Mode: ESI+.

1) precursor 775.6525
775.653 | 100 = C47H87N2O6+ precursor / 658.648 | 28 = C44H84NO2+ / 715.459 | 11 / 676.661 | 10 = C44H86NO3+ (C3HNO3 lost) / 59.063 | 7 / 262.253 | 4 = C18H32N+ / 640.638 | 3 = C44H82NO+ / 445.200 | 3 / 290.282 | 2 / 757.542 | 1 / 184.075 | 1 / 674.649 | 1 = C44H84NO3+ / 628.644 | 1 / 385.260 | 1 / 715.521 | 1 / 757.726 | 1 / 656.549 | 1
Call: Composition C47H87N2O6+; not identified further. This ion alone may not settle the call. (p = 0.93). Elutes at 9.0 min.

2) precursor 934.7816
934.782 | 100 = C60H104NO6+ precursor / 852.707 | 14 = C54H94NO6+ (C6H10 lost) / 589.516 | 12 = C38H69O4+ / 917.752 | 6 / 613.518 | 5 = C40H69O4+ / 916.840 | 4 / 637.519 | 3 = C42H69O4+ / 587.503 | 2 = C38H67O4+ / 647.503 | 2 = C43H67O4+ / 625.512 | 2 / 649.510 | 2 = C42H67NO4+• / 623.500 | 2 / 635.499 | 2 / 615.536 | 2 = C40H71O4+ / 611.501 | 1 = C40H67O4+ / 339.289 | 1 = C21H39O3+ / 575.498 | 1 / 928.743 | 1 / 337.274 | 1 = C21H37O3+ / 601.518 | 1 = C39H69O4+ / 639.538 | 1 = C42H71O4+ / 311.237 | 1 = C22H31O+ / 612.605 | 1 / 917.864 | 1 / 851.695 | 1 / 621.485 | 1 / 269.225 | 1 / 327.288 | 1
Call: Composition C60H104NO6+; not identified further. Likely class: Glycerolipids. (p = 0.99). Elutes at 10.1 min.

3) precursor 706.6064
369.352 | 100 = C27H45+ / 706.613 | 56 = C47H80NO3+ precursor / 303.231 | 8 = C20H31O2+ / 689.582 | 7 / 367.348 | 7 / 671.575 | 6 = C47H75O2+ (H2O + NH3 lost) / 689.726 | 5 / 385.342 | 5 / 629.551 | 5 / 257.224 | 4 / 161.133 | 4 = C12H17+ / 665.582 | 4 / 147.117 | 4 / 175.152 | 4 / 243.212 | 3 / 321.238 | 3 / 337.273 | 3 / 121.101 | 3 / 689.681 | 2 / 184.071 | 2 / 233.228 | 2 / 287.274 | 2 / 259.243 | 2
Call: [M+NH4]+ of CE 20:4;O, C47H76O3. (p = 0.93). Elutes at 9.7 min.

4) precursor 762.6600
762.657 | 100 = C47H88NO6+ precursor / 465.393 | 32 = C29H53O4+ / 467.409 | 25 = C29H55O4+ / 489.393 | 24 = C31H53O4+ / 463.377 | 19 = C29H51O4+ / 601.518 | 16 = C39H69O4+ / 573.487 | 15 = C37H65O4+ / 575.502 | 12 = C37H67O4+ / 517.425 | 11 = C33H57O4+ / 745.632 | 11 = C47H85O6+ (NH3 lost) / 545.455 | 11 = C35H61O4+ / 519.440 | 4 = C33H59O4+ / 491.408 | 4 = C31H55O4+ / 727.621 | 3 = C47H83O5+ (H2O + NH3 lost) / 547.468 | 3 / 261.220 | 3 = C18H29O+ / 521.455 | 1 / 263.238 | 1 / 760.229 | 1 / 184.073 | 1 / 317.246 | 1 / 493.427 | 1 / 680.617 | 1
Call: Lipid: TG 44:3 (C47H84O6, [M+NH4]+). Only the total of carbons and double bonds is known. Elutes at 9.3 min.

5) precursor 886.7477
575.501 | 100 = C37H67O4+ / 886.750 | 94 = C55H100NO7+ precursor / 869.720 | 26 = C55H97O7+ (NH3 lost) / 577.518 | 7 = C37H69O4+ / 599.502 | 7 = C39H67O4+ / 603.533 | 6 = C39H71O4+ / 601.516 | 6 / 613.479 | 4 / 573.486 | 3 / 589.482 | 2 / 627.533 | 2 / 88.114 | 2
Call: Best ion formula, uncertain: C55H100NO7+. Elutes at 9.7 min.

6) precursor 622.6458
622.650 | 100 = C41H84NO2+ precursor / 604.640 | 23 = C41H82NO+ (H2O lost) / 268.301 | 15 = C18H38N+ / 354.373 | 5 = C23H48NO+ / 282.312 | 3 / 605.624 | 3 = C41H81O2+ (NH3 lost) / 286.312 | 2 = C18H40NO+ / 340.358 | 2 = C22H46NO+ / 300.327 | 1 = C19H42NO+ / 605.654 | 1 / 605.607 | 1 / 620.670 | 1
Call: C41H84NO2+; most likely C41H83NO2 as [M+H]+. No structure assigned. (p = 0.97). Elutes at 9.0 min.
Ranked candidates for C41H83NO2 [M+H]+: CCCCCCCCCCCCCCCCCCCCCCC(=O)NC(C)C(O)CCCCCCCCCCCCCCC (in silico) 0.19; something else 0.81

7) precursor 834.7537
603.533 | 100 = C39H71O4+ / 575.501 | 56 = C37H67O4+ / 88.114 | 53 / 549.485 | 9 = C35H65O4+ / 577.516 | 9 = C37H69O4+ / 547.472 | 8 = C35H63O4+ / 817.687 | 7 / 88.077 | 5 / 535.436 | 4 / 521.456 | 3
Call: Composition C52H100NO6+; not identified further. Likely class: Glycerolipids. (p = 0.92). Elutes at 9.5 min.

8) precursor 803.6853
803.683 | 100 = C49H91N2O6+ precursor / 413.266 | 47 = C21H37N2O6+ / 59.063 | 9 / 743.441 | 2 / 301.142 | 2
Call: Composition C49H91N2O6+; not identified further. This ion alone may not settle the call. (p = 0.94). Elutes at 9.3 min.

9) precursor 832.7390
601.517 | 100 = C39H69O4+ / 603.530 | 35 / 575.501 | 29 = C37H67O4+ / 521.456 | 29 = C33H61O4+ / 88.113 | 27 / 573.487 | 21 = C37H65O4+ / 815.676 | 14 / 547.473 | 9 = C35H63O4+ / 88.077 | 6 / 545.457 | 6 = C35H61O4+ / 533.419 | 5 = C33H57O5+ / 100.112 | 5 / 535.438 | 4 = C33H59O5+ / 549.480 | 3 / 773.509 | 3 / 600.503 | 2 / 339.291 | 2 / 519.443 | 2
Call: Composition C52H98NO6+; not identified further. (p = 0.99). Elutes at 9.3 min.

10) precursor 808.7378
577.518 | 100 = C37H69O4+ / 88.113 | 35 / 551.502 | 28 = C35H67O4+ / 100.113 | 18 / 184.073 | 16 = C9H12O4+• / 523.470 | 16 = C33H63O4+ / 549.487 | 15 = C35H65O4+ / 579.526 | 11 / 749.516 | 10 / 625.509 | 9 / 605.553 | 9 = C39H73O4+ / 791.664 | 8 / 509.419 | 8 = C31H57O5+ / 88.077 | 6 / 749.493 | 6 / 521.455 | 5 = C33H61O4+ / 535.437 | 5 / 773.625 | 5 / 578.524 | 4 / 806.044 | 4 / 495.444 | 3 / 505.305 | 3 / 59.063 | 3 / 313.270 | 3 / 603.536 | 2
Call: C50H98NO6+; most likely C50H94O6 as [M+NH4]+. No structure assigned. (p = 0.93). Elutes at 9.5 min.

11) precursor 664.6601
646.647 | 100 = C43H84NO2+ (H2O lost) / 278.284 | 35 = C19H36N+ / 664.658 | 28 = C43H86NO3+ precursor / 628.637 | 14 = C43H82NO+ (2 H2O lost) / 264.268 | 7 = C18H34N+ / 296.295 | 6 = C19H38NO+ / 616.637 | 4 / 266.284 | 4
Call: Composition C43H86NO3+; not identified further. Likely class: Sphingolipids. (p = 1.00). Elutes at 9.0 min.

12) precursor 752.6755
752.674 | 100 = C46H90NO6+ precursor / 453.392 | 27 = C28H53O4+ / 479.406 | 20 / 493.424 | 15 = C31H57O4+ / 563.500 | 15 / 577.516 | 10 / 507.439 | 5 = C32H59O4+ / 535.470 | 5 = C34H63O4+ / 467.411 | 5 = C29H55O4+ / 465.394 | 4 = C29H53O4+ / 481.426 | 4 = C30H57O4+ / 591.529 | 4 / 551.502 | 3 = C35H67O4+ / 537.488 | 3 = C34H65O4+ / 495.438 | 3 / 509.455 | 3 = C32H61O4+ / 521.452 | 2 / 549.483 | 2 / 451.380 | 2 = C28H51O4+ / 565.517 | 1 = C36H69O4+ / 88.114 | 1 / 439.375 | 1 / 523.469 | 1 / 734.727 | 1 / 735.663 | 1 / 155.145 | 1
Call: Lipid: TG 43:1 (C46H86O6, [M+NH4]+). Only the total of carbons and double bonds is known. Elutes at 9.6 min.

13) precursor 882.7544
882.752 | 100 = C56H100NO6+ precursor / 561.486 | 15 = C36H65O4+ / 625.517 | 10 = C41H69O4+ / 865.728 | 7 = C56H97O6+ (NH3 lost) / 563.502 | 7 = C36H67O4+ / 800.683 | 5 / 537.485 | 3 / 583.469 | 3 / 339.290 | 3 = C21H39O3+ / 623.508 | 2 = C41H67O4+ / 609.489 | 2 = C40H65O4+ / 559.473 | 2 = C36H63O4+ / 864.823 | 2 / 585.488 | 1 = C38H65O4+ / 287.238 | 1 = C20H31O+ / 601.524 | 1 / 597.489 | 1 = C39H65O4+ / 587.498 | 1 / 269.226 | 1 = C20H29+ / 875.708 | 1 / 577.518 | 1 = C37H69O4+ / 599.504 | 1 = C39H67O4+ / 535.472 | 1 = C34H63O4+ / 573.491 | 1 = C37H65O4+ / 611.500 | 1 / 313.274 | 1 = C19H37O3+ / 297.242 | 1 = C18H33O3+ / 602.582 | 1
Call: triacylglycerol; TG 53:6; C56H96O6; [M+NH4]+. Elutes at 10.0 min.

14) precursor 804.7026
804.705 | 100 = C50H94NO6+ precursor / 603.533 | 31 = C39H71O4+ / 575.500 | 22 / 505.425 | 18 = C32H57O4+ / 547.473 | 9 = C35H63O4+ / 507.436 | 9 / 509.456 | 5 = C32H61O4+ / 531.439 | 5 = C34H59O4+ / 559.470 | 4 = C36H63O4+ / 787.677 | 3 / 545.453 | 3 / 533.454 | 3 = C34H61O4+ / 561.487 | 3 = C36H65O4+ / 563.506 | 2 = C36H67O4+ / 589.516 | 2 = C38H69O4+ / 517.426 | 2 = C33H57O4+ / 519.435 | 2 / 522.524 | 2 = C34H68NO2+ / 587.501 | 1 = C38H67O4+ / 601.523 | 1 / 573.488 | 1 / 786.763 | 1 / 339.288 | 1 / 769.664 | 1 / 540.528 | 1 / 265.250 | 1 / 523.470 | 1 / 521.459 | 1
Call: Level 3: TG 47:3 | C50H90O6 | [M+NH4]+. Elutes at 9.8 min.

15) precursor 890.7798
591.497 | 100 = C37H67O5+ / 617.512 | 58 = C39H69O5+ / 873.731 | 55 / 569.455 | 48 / 577.518 | 36 = C37H69O4+ / 603.533 | 32 = C39H71O4+ / 571.471 | 29 / 545.453 | 17 / 575.501 | 14 = C37H67O4+ / 599.503 | 10 / 595.471 | 10 / 623.503 | 9 / 647.503 | 9 / 597.482 | 7 / 593.511 | 6 = C37H69O5+ / 593.454 | 6 / 337.270 | 5 / 855.740 | 5 = C55H99O6+ (H2O + NH3 lost) / 621.484 | 5 / 283.226 | 4 = C17H31O3+ / 573.483 | 4 / 645.490 | 4 / 311.256 | 4 / 619.473 | 4 / 619.528 | 4 / 589.484 | 4 / 287.237 | 3 / 269.225 | 3
Call: C55H104NO7+; most likely C55H100O7 as [M+NH4]+. No structure assigned. (p = 0.99). Elutes at 9.6 min.

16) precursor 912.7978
601.517 | 100 = C39H69O4+ / 603.533 | 58 = C39H71O4+ / 895.734 | 32 / 625.519 | 24 = C41H69O4+ / 599.500 | 8 / 613.482 | 7 = C39H65O5+ / 615.498 | 4 / 88.114 | 4 / 339.288 | 4 / 877.723 | 3 / 597.487 | 2 / 577.520 | 2 / 591.498 | 2 / 575.502 | 2 / 627.539 | 2
Call: [M+NH4]+ of TG 55:5, C58H102O6 (rule-based lipid annotation). Elutes at 9.8 min.

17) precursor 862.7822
575.503 | 100 = C37H67O4+ / 88.113 | 98 / 577.519 | 73 = C37H69O4+ / 603.533 | 60 = C39H71O4+ / 549.486 | 17 = C35H65O4+ / 845.721 | 12 / 589.483 | 7 / 563.466 | 5 = C35H63O5+ / 88.077 | 4 / 631.565 | 3 / 547.469 | 3 / 313.275 | 3 / 551.505 | 3 / 545.459 | 3 / 860.016 | 3 / 605.544 | 2 / 339.288 | 2 / 565.481 | 2
Call: Composition C54H104NO6+; not identified further. (p = 0.98). Elutes at 9.8 min.

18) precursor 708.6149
59.064 | 100 / 411.345 | 52 / 609.634 | 42 / 632.627 | 38 / 435.343 | 37 / 409.329 | 37 / 575.501 | 29 = C37H67O4+ / 603.531 | 16 / 463.377 | 12 = C29H51O4+ / 547.469 | 9 / 650.641 | 9 / 491.410 | 8 = C31H55O4+ / 608.635 | 7 = C40H82NO2+ (C3O4 lost) / 521.456 | 7 = C33H61O4+ / 264.268 | 6 = C18H34N+ / 591.623 | 6 / 437.360 | 5 / 519.436 | 5 / 465.393 | 4 / 706.439 | 4 / 614.622 | 3 / 493.423 | 3 / 691.583 | 3 / 263.236 | 3 / 268.300 | 3
Call: [M+NH4]+ of TG 40:2, C43H78O6 (rule-based lipid annotation). Sum composition; the individual chains are not resolved. Elutes at 8.9 min.

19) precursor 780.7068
549.487 | 100 = C35H65O4+ / 577.517 | 65 = C37H69O4+ / 745.619 | 63 / 88.113 | 42 / 100.113 | 32 / 640.630 | 29 / 551.504 | 28 = C35H67O4+ / 521.458 | 25 = C33H61O4+ / 523.473 | 20 = C33H63O4+ / 727.612 | 18 / 475.328 | 17 / 184.073 | 15 = C9H12O4+• / 495.445 | 12 / 597.484 | 11 / 102.130 | 11 / 474.323 | 10 / 641.640 | 10 / 720.559 | 9 / 698.571 | 8 / 493.421 | 8 / 721.476 | 8 / 762.652 | 7 / 721.451 | 7 / 679.606 | 6 / 88.078 | 6 / 745.683 | 6 / 493.359 | 5 / 222.052 | 5
Call: Composition C48H94NO6+; not identified further. (p = 0.94). Elutes at 9.2 min.

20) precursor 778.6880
778.686 | 100 = C48H92NO6+ precursor / 577.516 | 38 / 743.618 | 21 / 549.485 | 16 = C35H65O4+ / 505.422 | 14 / 479.408 | 13 = C30H55O4+ / 521.452 | 9 / 473.328 | 6 / 481.426 | 4 = C30H57O4+ / 221.048 | 4 / 561.487 | 3 = C36H65O4+ / 761.639 | 3 / 507.440 | 3 = C32H59O4+ / 533.451 | 2 / 563.504 | 2 = C36H67O4+ / 519.441 | 2 = C33H59O4+ / 491.406 | 2 / 591.538 | 2 = C38H71O4+ / 725.609 | 2 / 589.514 | 2 / 537.486 | 2 = C34H65O4+ / 535.472 | 2 = C34H63O4+ / 461.296 | 2 / 493.422 | 1 / 760.641 | 1 / 575.507 | 1 / 522.520 | 1 / 731.581 | 1
Call: [M+NH4]+ of TG 45:2, C48H88O6 (rule-based lipid annotation). Elutes at 9.7 min.

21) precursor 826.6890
826.690 | 100 = C52H92NO6+ precursor / 505.424 | 20 = C32H57O4+ / 625.518 | 14 = C41H69O4+ / 809.664 | 6 = C52H89O6+ (NH3 lost) / 527.410 | 4 = C34H55O4+ / 507.444 | 3 / 597.488 | 2 = C39H65O4+ / 339.286 | 2 / 599.500 | 2 / 481.424 | 2 = C30H57O4+ / 544.507 | 2 = C36H66NO2+ / 577.517 | 1 = C37H69O4+ / 571.467 | 1 / 546.527 | 1 = C36H68NO2+ / 542.490 | 1 / 287.237 | 1 = C20H31O+ / 587.500 | 1 / 744.604 | 1 / 522.515 | 1 / 529.432 | 1 / 262.254 | 1 = C18H32N+ / 269.227 | 1 = C20H29+ / 203.179 | 1 = C15H23+ / 575.501 | 1 / 569.461 | 1 / 264.271 | 1 / 503.397 | 1 / 573.486 | 1
Call: Level 3: TG 49:6 | C52H88O6 | [M+NH4]+. Elutes at 9.5 min.

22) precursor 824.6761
824.670 | 100 = C52H90NO6+ precursor / 806.740 | 26 / 623.501 | 12 = C41H67O4+ / 505.421 | 9 / 264.267 | 6 / 503.410 | 6 = C32H55O4+ / 502.498 | 5 = C34H64NO+ / 807.641 | 3 / 565.473 | 2 / 544.499 | 2 / 765.587 | 2 / 477.391 | 2 / 742.610 | 2 / 807.670 | 2 / 184.070 | 2 / 525.408 | 1 / 807.706 | 1 / 764.533 | 1 / 575.488 | 1 / 663.568 | 1 = C45H75O3+ / 339.298 | 1 / 585.503 | 1 / 525.383 | 1 / 595.487 | 1 / 479.417 | 1 / 765.472 | 1 / 764.625 | 1 / 201.165 | 1
Call: triacylglycerol; TG 49:7; C52H86O6; [M+NH4]+. Elutes at 9.3 min.

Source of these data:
Organism or sample type: Homo sapiens
Study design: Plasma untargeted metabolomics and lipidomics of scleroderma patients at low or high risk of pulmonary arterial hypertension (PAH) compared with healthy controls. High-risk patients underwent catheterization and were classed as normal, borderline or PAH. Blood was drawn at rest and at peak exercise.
Sample: treatment: rest; method: reversed-phase LC-MS, positive mode, QTOF; clinical group: healthy control; material: plasma
Project: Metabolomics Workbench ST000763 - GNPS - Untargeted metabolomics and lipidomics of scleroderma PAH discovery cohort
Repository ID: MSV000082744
